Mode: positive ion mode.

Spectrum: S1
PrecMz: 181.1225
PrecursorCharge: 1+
111.0442|100 [C6H7O2+ (loss of C5H10)]
125.0599|30 [C7H9O2+ (loss of C4H8)]
181.1226|30 [precursor]
107.0857|22 [C8H11+ (loss of C3H6O2)]
135.1169|21 [C10H15+ (loss of CH2O2)]
135.0806|20 [C9H11O+ (loss of C2H6O)]
145.1014|20 [C11H13+ (loss of 2 H2O)]
163.1120|19 [C11H15O+ (loss of H2O)]
93.0700|14 [C7H9+ (loss of C4H8O2)]
95.0856|11 [C7H11+ (loss of C4H6O2)]
Annotation: Composition C11H17O2+; not identified further. (p = 1.00). Retention 8.1 min.

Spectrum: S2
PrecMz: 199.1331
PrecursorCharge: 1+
111.0442|100 [C6H7O2+ (loss of C5H12O)]
158.1542|78
181.1225|42 [C11H17O2+ (loss of H2O)]
163.1119|29 [C11H15O+ (loss of 2 H2O)]
135.1169|24 [C10H15+ (loss of CH2O2 + H2O)]
145.1014|22 [C11H13+ (loss of 3 H2O)]
125.0599|22 [C7H9O2+ (loss of C4H10O)]
107.0857|16 [C8H11+ (loss of C3H8O3)]
135.0806|14 [C9H11O+ (loss of C2H8O2)]
95.0856|11 [C7H11+]
Annotation: Ion C11H19O3+, likely [M+H]+ of C11H18O3; structure open. (p = 0.96). Retention 8.1 min.

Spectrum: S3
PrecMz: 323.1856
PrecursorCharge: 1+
273.1487|100 [C17H21O3+ (loss of CH6O2)]
245.1540|47 [C16H21O2+ (loss of C2H6O3)]
255.1382|29 [C17H19O2+ (loss of CH8O3)]
227.1433|11 [C16H19O+ (loss of C2H8O4)]
145.1014|8 [C11H13+]
189.0912|8 [C12H13O2+]
119.0857|7 [C9H11+]
105.0701|7 [C8H9+]
157.1014|7 [C12H13+]
231.1381|7 [C15H19O2+ (loss of C3H8O3)]
Annotation: Ion C18H27O5+, likely [M+H]+ of C18H26O5; structure open. (p = 0.89). Retention 8.1 min.

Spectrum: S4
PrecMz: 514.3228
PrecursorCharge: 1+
117.0548|100 [C5H9O3+]
155.1069|60 [C9H15O2+]
143.1069|30 [C8H15O2+]
111.0806|16 [C7H11O+]
83.0858|14 [C6H11+]
99.0442|13 [C5H7O2+]
161.0812|11 [C7H13O4+]
514.3242|6 [precursor]
89.0599|5 [C4H9O2+]
87.0443|5 [C4H7O2+]
Annotation: Ion C23H48NO11+, likely [M+NH4]+ of C23H44O11; structure open. (p = 0.99). Retention 8.1 min.

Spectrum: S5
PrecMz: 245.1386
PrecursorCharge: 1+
135.1169|100 [C10H15+]
95.0856|79 [C7H11+]
177.1276|76
113.0962|74 [C7H13O+]
195.1382|66
93.0700|42 [C7H9+]
149.1327|40 [C11H17+ (loss of CH4O5)]
85.1014|37 [C6H13+]
99.0806|30 [C6H11O+]
159.1171|27
Annotation: Best ion formula, uncertain: C12H21O5+. (p = 0.90). Retention 8.1 min.

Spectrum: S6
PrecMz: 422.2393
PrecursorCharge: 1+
201.1123|100 [C10H17O4+]
111.0441|45 [C6H7O2+]
245.1385|37 [C12H21O5+]
387.2019|19 [C19H31O8+ (loss of H2O + NH3)]
187.0967|14 [C9H15O4+]
143.0704|13 [C7H11O3+]
129.0547|12 [C6H9O3+]
169.0861|9 [C9H13O3+]
115.0754|8 [C6H11O2+]
101.0598|6 [C5H9O2+]
Annotation: Ion C19H36NO9+, likely [M+NH4]+ of C19H32O9; structure open. (p = 0.98). Retention 8.2 min.

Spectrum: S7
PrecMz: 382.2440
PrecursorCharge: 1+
117.0548|100 [C5H9O3+]
143.1069|21 [C8H15O2+]
155.1069|14 [C9H15O2+]
111.0806|12 [C7H11O+]
83.0858|11 [C6H11+]
161.0812|10 [C7H13O4+]
87.0443|4 [C4H7O2+]
382.2468|3 [precursor]
Annotation: Ion C17H36NO8+, likely [M+NH4]+ of C17H32O8; structure open. Class: Carboxylic acids and derivatives. (p = 0.94). Retention 8.2 min.

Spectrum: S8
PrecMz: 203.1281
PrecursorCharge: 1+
83.0858|100 [C6H11+]
111.0806|81 [C7H11O+ (loss of C3H8O3)]
189.1124|66 [C9H17O4+ (loss of CH2)]
139.0756|38 [C8H11O2+ (loss of C2H8O2)]
157.0863|36 [C8H13O3+ (loss of C2H6O)]
143.1069|28 [C8H15O2+ (loss of C2H4O2)]
129.0911|7 [C7H13O2+ (loss of C3H6O2)]
93.0701|5 [C7H9+]
111.0443|5 [C6H7O2+ (loss of C4H12O2)]
125.0963|4 [C8H13O+ (loss of C2H6O3)]
Annotation: Ion C10H19O4+, likely [M+H]+ of C10H18O4; structure open. Class: Fatty Acyls. (p = 0.99). Retention 8.2 min.
Possible structures for C10H18O4 [M+H]+ (probability): 8-ethoxy-8-oxooctanoic acid, CCOC(=O)CCCCCCC(=O)O: 18%; Dimethyl suberate, COC(=O)CCCCCCC(=O)OC: 13%; Sebacic acid, O=C(O)CCCCCCCCC(=O)O: 9%; COC(=O)CCCCCCCC(=O)O: 8%; other: 52%

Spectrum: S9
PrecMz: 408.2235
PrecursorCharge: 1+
101.0599|100 [C5H9O2+]
83.0494|98 [C5H7O+]
87.0443|88 [C4H7O2+]
155.0706|64 [C8H11O3+]
115.0756|53 [C6H11O2+]
169.0863|45 [C9H13O3+]
119.0705|32 [C5H11O3+]
173.0813|31 [C8H13O4+]
201.1124|30 [C10H17O4+]
219.1232|28 [C10H19O5+]
Annotation: Ion C18H34NO9+, likely [M+NH4]+ of C18H30O9; structure open. Class: Carboxylic acids and derivatives. (p = 1.00). Retention 8.2 min.

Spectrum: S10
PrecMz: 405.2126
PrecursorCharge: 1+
201.1124|100 [C10H17O4+]
111.0443|56 [C6H7O2+]
245.1386|38 [C12H21O5+]
129.0548|27 [C6H9O3+]
187.0970|17 [C9H15O4+]
115.0755|13 [C6H11O2+]
143.0705|12 [C7H11O3+]
169.0866|11 [C9H13O3+]
101.0599|11 [C5H9O2+]
387.2062|11
Annotation: Ion C19H33O9+, likely [M+H]+ of C19H32O9; structure open. (p = 0.97). Retention 8.2 min.

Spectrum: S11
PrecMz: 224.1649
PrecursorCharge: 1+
224.1651|100 [precursor]
206.1544|71 [C13H20NO+ (loss of H2O)]
164.1071|21 [C10H14NO+ (loss of C3H8O)]
178.1228|5 [C11H16NO+ (loss of C2H6O)]
152.1074|4 [C9H14NO+ (loss of C4H8O)]
163.0996|3
150.0913|3
138.0917|3
136.0759|2
180.1383|2
Annotation: Ion C13H22NO2+, likely [M+H]+ of C13H21NO2; structure open. (p = 0.86). Retention 8.2 min.

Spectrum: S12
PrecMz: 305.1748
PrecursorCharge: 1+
273.1486|100 [C17H21O3+ (loss of CH4O)]
305.1743|94 [precursor]
255.1382|57 [C17H19O2+ (loss of CH6O2)]
227.1435|44 [C16H19O+ (loss of C2H6O3)]
245.1536|42 [C16H21O2+ (loss of C2H4O2)]
171.1170|30 [C13H15+]
157.1014|29 [C12H13+]
287.1642|29 [C18H23O3+ (loss of H2O)]
185.0965|29 [C13H13O+]
119.0858|28 [C9H11+]
Annotation: Composition C18H25O4+; not identified further. (p = 1.00). Retention 8.3 min.

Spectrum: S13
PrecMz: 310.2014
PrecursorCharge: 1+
292.1906|100 [C17H26NO3+ (loss of H2O)]
278.1751|32 [C16H24NO3+ (loss of CH4O)]
310.2005|30 [precursor]
150.0916|7 [C9H12NO+]
136.0759|7 [C8H10NO+]
293.1749|3
149.0838|3
122.0601|2
232.1702|2
260.1650|2
Annotation: Composition C17H28NO4+; not identified further. (p = 1.00). Retention 8.3 min.

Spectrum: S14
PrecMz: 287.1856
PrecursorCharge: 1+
195.1382|100 [C12H19O2+ (loss of C3H8O3)]
237.1488|39 [C14H21O3+ (loss of CH6O2)]
99.0442|13 [C5H7O2+]
177.1276|13 [C12H17O+]
95.0493|12 [C6H7O+]
191.1431|12 [C13H19O+ (loss of C2H8O4)]
139.0755|11 [C8H11O2+]
219.1384|10 [C14H19O2+ (loss of CH8O3)]
131.0705|9 [C6H11O3+]
251.1639|9 [C15H23O3+ (loss of 2 H2O)]
Annotation: Best ion formula, uncertain: C15H27O5+. (p = 0.75). Retention 8.4 min.

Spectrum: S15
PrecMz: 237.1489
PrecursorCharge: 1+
237.1481|100 [precursor]
177.0913|100 [C11H13O2+ (loss of C3H8O)]
205.0864|60
145.0651|55
149.0964|53 [C10H13O+ (loss of C4H8O2)]
107.0857|51 [C8H11+]
121.1014|46 [C9H13+]
177.1273|41 [C12H17O+ (loss of C2H4O2)]
205.1226|35 [C13H17O2+ (loss of CH4O)]
163.0757|35 [C10H11O2+ (loss of C4H10O)]
Annotation: Composition C14H21O3+; not identified further. (p = 1.00) May be an in-source fragment of S14. Retention 8.4 min.

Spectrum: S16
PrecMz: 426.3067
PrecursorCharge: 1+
183.1382|100 [C11H19O2+]
139.1119|57 [C9H15O+]
89.0599|44 [C4H9O2+]
133.0861|42 [C6H13O3+]
99.0442|32 [C5H7O2+]
171.1382|30 [C10H19O2+]
377.2538|23 [C19H37O7+ (loss of CH7NO)]
121.1013|17 [C9H13+]
239.1491|13 [C10H23O6+]
81.0701|11 [C6H9+]
Annotation: Ion C20H44NO8+, likely [M+NH4]+ of C20H40O8; structure open. (p = 0.99). Retention 8.4 min.
Possible structures for C20H40O8 [M+NH4]+ (probability): COC(=O)CCCCCCCCOCCOCCOCCOCCOCCO (in silico): 13%; other: 87%

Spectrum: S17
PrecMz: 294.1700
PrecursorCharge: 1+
86.0967|100 [C5H12N+]
146.1178|92 [C7H16NO2+]
234.1491|13 [C14H20NO2+ (loss of C2H4O2)]
117.0547|9 [C5H9O3+]
171.1380|7 [C10H19O2+]
121.0649|6 [C8H9O+]
262.1448|5 [C15H20NO3+ (loss of CH4O)]
143.1070|5 [C8H15O2+]
144.1019|3
258.2216|2
Annotation: Composition C16H24NO4+; not identified further. Class: Carboxylic acids and derivatives. (p = 1.00). Retention 8.5 min.

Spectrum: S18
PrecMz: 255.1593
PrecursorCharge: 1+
195.1383|100 [C12H19O2+ (loss of C2H4O2)]
109.1014|22 [C8H13+]
139.0756|16 [C8H11O2+]
135.0807|15 [C9H11O+]
149.1328|14 [C11H17+]
107.0857|14 [C8H11+]
88.0218|13
95.0857|12 [C7H11+]
137.0964|10 [C9H13O+]
195.1019|10 [C11H15O3+ (loss of C3H8O)]
Annotation: Composition C14H23O4+; not identified further. (p = 0.99). Retention 8.5 min.

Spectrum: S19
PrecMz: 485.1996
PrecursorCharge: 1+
485.1999|100 [precursor]
295.1151|38 [C13H20NaO6+]
299.1099|25 [C12H20NaO7+]
381.1524|21 [C17H26NaO8+]
209.0787|17 [C9H14NaO4+]
195.0630|16 [C8H12NaO4+]
213.0735|14 [C8H14NaO5+]
385.1473|9 [C16H26NaO9+]
281.0993|8 [C12H18NaO6+]
219.1876|3
Annotation: Ion C21H34NaO11+, likely [M+Na]+ of C21H34O11; structure open. Class: Carboxylic acids and derivatives. (p = 1.00). Retention 8.5 min.
Possible structures for C21H34O11 [M+Na]+ (probability): COC(=O)CC(C)OC(=O)CC(C)OC(=O)CC(C)OC(=O)CC(C)OC(=O)CC(C)O (in silico): 23%; other: 77%

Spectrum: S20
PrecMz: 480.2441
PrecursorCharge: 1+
155.0705|100 [C8H11O3+]
87.0442|45 [C4H7O2+]
173.0811|28 [C8H13O4+]
259.1177|25 [C12H19O6+]
119.0705|23 [C5H11O3+]
101.0598|20 [C5H9O2+]
205.1073|20 [C9H17O5+]
291.1439|18 [C13H23O7+]
241.1071|9 [C12H17O5+]
187.0967|7 [C9H15O4+]
Annotation: Ion C21H38NO11+, likely [M+NH4]+ of C21H34O11; structure open. Class: Carboxylic acids and derivatives. (p = 0.99). Retention 8.5 min.
Possible structures for C21H34O11 [M+NH4]+ (probability): COC(=O)CC(C)OC(=O)CC(C)OC(=O)CC(C)OC(=O)CC(C)OC(=O)CC(C)O (in silico): 18%; other: 82%

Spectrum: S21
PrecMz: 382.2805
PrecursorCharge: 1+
89.0599|100 [C4H9O2+]
139.1119|58 [C9H15O+]
171.1382|49 [C10H19O2+]
177.1125|46 [C8H17O4+]
133.0861|40 [C6H13O3+]
333.2275|30 [C17H33O6+ (loss of CH7NO)]
183.1382|29 [C11H19O2+]
347.1858|17
121.1014|15 [C9H13+]
81.0702|10 [C6H9+]
Annotation: Ion C18H40NO7+, likely [M+NH4]+ of C18H36O7; structure open. (p = 0.99). Retention 8.6 min.

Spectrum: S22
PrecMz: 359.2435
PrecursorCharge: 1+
291.1955|100 [C18H27O3+ (loss of CH8O3)]
109.0649|71 [C7H9O+]
149.0963|26 [C10H13O+]
273.1851|22 [C18H25O2+ (loss of CH10O4)]
123.0806|22 [C8H11O+]
305.2108|18 [C19H29O3+ (loss of 3 H2O)]
81.0701|17 [C6H9+]
95.0492|16 [C6H7O+]
121.1013|15 [C9H13+]
251.1638|14
Annotation: Ion C19H35O6+, likely [M+H]+ of C19H34O6; structure open. Class: Fatty Acyls. (p = 0.95). Retention 8.6 min.

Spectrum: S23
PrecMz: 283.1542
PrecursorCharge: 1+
223.1331|100 [C13H19O3+ (loss of C2H4O2)]
251.1278|39 [C14H19O4+ (loss of CH4O)]
167.0704|15 [C9H11O3+]
125.0598|10 [C7H9O2+]
123.0441|7 [C7H7O2+]
149.0599|3
283.1542|3 [precursor]
121.0649|2
Annotation: Composition C15H23O5+; not identified further. (p = 1.00). Retention 8.6 min.

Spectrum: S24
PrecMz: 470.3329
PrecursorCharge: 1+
89.0599|100 [C4H9O2+]
133.0861|66 [C6H13O3+]
139.1119|48 [C9H15O+]
183.1382|45 [C11H19O2+]
171.1382|38 [C10H19O2+]
177.1124|38 [C8H17O4+]
421.2786|20
121.1014|15 [C9H13+]
117.0547|15 [C5H9O3+]
155.1069|13 [C9H15O2+]
Annotation: Ion C22H48NO9+, likely [M+NH4]+ of C22H44O9; structure open. (p = 0.98). Retention 8.7 min.

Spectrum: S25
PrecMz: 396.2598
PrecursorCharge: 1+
173.0812|100 [C8H13O4+]
129.0548|23 [C6H9O3+]
99.0442|20 [C5H7O2+]
101.0599|18 [C5H9O2+]
89.0599|13 [C4H9O2+]
145.1225|13 [C8H17O2+]
277.1436|5
219.1023|4
347.1491|3
347.1874|3
Annotation: Ion C18H38NO8+, likely [M+NH4]+ of C18H34O8; structure open. (p = 0.97). Retention 8.7 min.
Possible structures for C18H34O8 [M+NH4]+ (probability): CCCCOCCOCCOCCOCCOC(=O)CCCC(=O)OC (in silico): 19%; other: 81%

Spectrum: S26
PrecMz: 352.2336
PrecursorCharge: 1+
173.0811|100 [C8H13O4+]
129.0547|39 [C6H9O3+]
101.0598|30 [C5H9O2+]
99.0442|23 [C5H7O2+]
189.1487|12 [C10H21O3+]
101.0962|8 [C6H13O+]
89.0598|4
145.1226|2
Annotation: Ion C16H34NO7+, likely [M+NH4]+ of C16H30O7; structure open. (p = 0.98). Retention 8.7 min.
Possible structures for C16H30O7 [M+NH4]+ (probability): CCCCOCCOCCOCCOC(=O)CCCC(=O)OC (in silico): 18%; other: 82%

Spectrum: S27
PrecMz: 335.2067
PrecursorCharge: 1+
173.0812|100 [C8H13O4+]
99.0442|46 [C5H7O2+]
101.0599|45 [C5H9O2+]
129.0548|39 [C6H9O3+]
101.0963|8 [C6H13O+]
303.1587|6
89.0599|6 [C4H9O2+]
317.1743|4
215.1437|4
189.1486|3
Annotation: Ion C16H31O7+, likely [M+H]+ of C16H30O7; structure open. (p = 0.96). Retention 8.7 min.
Possible structures for C16H30O7 [M+H]+ (probability): CCCCOCCOCCOCCOC(=O)CCCC(=O)OC (in silico): 15%; other: 85%

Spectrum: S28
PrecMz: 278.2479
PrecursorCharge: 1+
233.1904|100 [C16H25O+ (loss of C2H7N)]
278.2480|95 [precursor]
149.0964|53 [C10H13O+]
177.1276|17 [C12H17O+]
135.0807|11 [C9H11O+]
163.1121|10 [C11H15O+]
121.0649|8 [C8H9O+]
152.0168|3
191.1434|2
Annotation: Composition C18H32NO+; not identified further. (p = 0.99). Retention 8.7 min.

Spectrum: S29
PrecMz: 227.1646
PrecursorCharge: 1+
113.0962|100 [C7H13O+]
85.1014|80 [C6H13+]
149.1328|53 [C11H17+ (loss of C2H6O3)]
227.1653|52 [precursor]
121.1013|43 [C9H13+]
149.0963|42 [C10H13O+ (loss of C3H10O2)]
167.1069|41 [C10H15O2+ (loss of C3H8O)]
195.1019|40
93.0700|36 [C7H9+]
151.1120|31 [C10H15O+ (loss of C3H8O2)]
Annotation: Composition C13H23O3+; not identified further. (p = 1.00). Retention 8.8 min.

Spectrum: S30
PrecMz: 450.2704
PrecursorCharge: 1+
215.1282|100 [C11H19O4+]
161.0811|73 [C7H13O4+]
111.0442|59 [C6H7O2+]
143.0705|48 [C7H11O3+]
129.0548|45 [C6H9O3+]
201.1123|39 [C10H17O4+]
147.0654|19 [C6H11O4+]
101.0598|18 [C5H9O2+]
183.1019|18 [C10H15O3+]
115.0755|17 [C6H11O2+]
Annotation: Ion C21H40NO9+, likely [M+NH4]+ of C21H36O9; structure open. (p = 0.98). Retention 8.8 min.

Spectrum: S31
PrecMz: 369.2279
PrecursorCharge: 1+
207.1017|100 [C12H15O3+]
177.1275|89 [C12H17O+]
121.0648|73 [C8H9O+]
87.0442|63 [C4H7O2+]
163.0755|19 [C10H11O2+]
263.1641|12 [C16H23O3+]
133.0860|4 [C6H13O3+]
89.0598|4 [C4H9O2+]
219.1382|4
161.0961|2
Annotation: Composition C20H33O6+; not identified further. Class: Benzene and substituted derivatives. (p = 1.00). Retention 8.8 min.

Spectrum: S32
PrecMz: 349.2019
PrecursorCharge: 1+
349.2010|100 [precursor]
257.1540|99 [C17H21O2+ (loss of C3H8O3)]
331.1906|71 [C20H27O4+ (loss of H2O)]
229.1227|71 [C15H17O2+]
219.1018|55 [C13H15O3+]
211.1485|54 [C16H19+]
107.0856|54 [C8H11+]
271.1694|52 [C18H23O2+ (loss of C2H6O3)]
313.1795|51 [C20H25O3+ (loss of 2 H2O)]
203.1071|49 [C13H15O2+]
Annotation: Composition C20H29O5+; not identified further. (p = 1.00). Retention 8.9 min.

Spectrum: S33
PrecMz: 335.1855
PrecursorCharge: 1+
335.1851|100 [precursor]
303.1594|78 [C18H23O4+ (loss of CH4O)]
257.1542|53 [C17H21O2+ (loss of C2H6O3)]
317.1749|46 [C19H25O4+ (loss of H2O)]
243.1382|46 [C16H19O2+ (loss of C3H8O3)]
229.1231|41 [C15H17O2+]
187.1121|40 [C13H15O+]
285.1489|40 [C18H21O3+ (loss of CH6O2)]
261.1487|39 [C16H21O3+ (loss of C3H6O2)]
215.1077|39 [C14H15O2+]
Annotation: Composition C19H27O5+; not identified further. (p = 1.00). Retention 8.9 min.

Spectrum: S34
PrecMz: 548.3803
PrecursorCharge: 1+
89.0599|100 [C4H9O2+]
133.0861|70 [C6H13O3+]
133.0650|34 [C9H9O+]
175.1118|31 [C12H15O+]
275.2007|26 [C18H27O2+]
457.2800|25
219.1389|21 [C14H19O2+]
177.1127|20 [C8H17O4+]
87.0443|20 [C4H7O2+]
147.0807|20 [C10H11O+]
Annotation: Ion C28H54NO9+, likely [M+NH4]+ of C28H50O9; structure open. (p = 0.99). Retention 8.9 min.

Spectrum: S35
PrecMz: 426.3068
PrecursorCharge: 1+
171.1383|100 [C10H19O2+]
89.0599|26 [C4H9O2+]
133.0862|23 [C6H13O3+]
183.1382|13 [C11H19O2+]
99.0442|11 [C5H7O2+]
377.2538|10 [C19H37O7+ (loss of CH7NO)]
377.1573|10
139.1120|6 [C9H15O+]
377.1985|5
359.1862|5
Annotation: Ion C20H44NO8+, likely [M+NH4]+ of C20H40O8; structure open. (p = 0.97). Retention 8.9 min.

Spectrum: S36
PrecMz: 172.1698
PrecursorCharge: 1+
172.1698|100 [precursor]
88.0759|21 [C4H10NO+ (loss of C6H12)]
102.0915|11 [C5H12NO+ (loss of C5H10)]
116.1071|3 [C6H14NO+ (loss of C4H8)]
85.1013|1 [C6H13+ (loss of C4H9NO)]
100.0761|1
95.0856|1
86.0602|1
83.0859|1
130.1228|1
Annotation: Ion C10H22NO+, likely [M+H]+ of C10H21NO; structure open. (p = 1.00). Retention 9.0 min.
Possible structures for C10H21NO [M+H]+ (probability): Decanamide, CCCCCCCCCC(N)=O: 20%; other: 80%

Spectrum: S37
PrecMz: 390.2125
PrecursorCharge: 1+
187.0965|100 [C9H15O4+]
373.1860|96 [C18H29O8+ (loss of NH3)]
111.0441|55 [C6H7O2+]
169.0860|18 [C9H13O3+]
129.0546|18 [C6H9O3+]
101.0597|15 [C5H9O2+]
227.1279|14 [C12H19O4+]
245.1383|9 [C12H21O5+]
83.0492|8 [C5H7O+]
147.0652|3
Annotation: Composition C18H32NO8+; not identified further. Class: Carboxylic acids and derivatives. (p = 1.00). Retention 9.1 min.

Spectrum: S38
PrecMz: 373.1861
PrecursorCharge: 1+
187.0966|100 [C9H15O4+]
111.0441|65 [C6H7O2+]
373.1863|33 [precursor]
129.0547|29 [C6H9O3+]
101.0598|22 [C5H9O2+]
169.0861|18 [C9H13O3+]
83.0493|14 [C5H7O+]
227.1280|12 [C12H19O4+]
147.0652|7 [C6H11O4+]
245.1383|6 [C12H21O5+]
Annotation: Composition C18H29O8+; not identified further. (p = 0.96). Retention 9.1 min.

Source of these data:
Source given for the study: environmental samples
MS platform: Q Exactive
Study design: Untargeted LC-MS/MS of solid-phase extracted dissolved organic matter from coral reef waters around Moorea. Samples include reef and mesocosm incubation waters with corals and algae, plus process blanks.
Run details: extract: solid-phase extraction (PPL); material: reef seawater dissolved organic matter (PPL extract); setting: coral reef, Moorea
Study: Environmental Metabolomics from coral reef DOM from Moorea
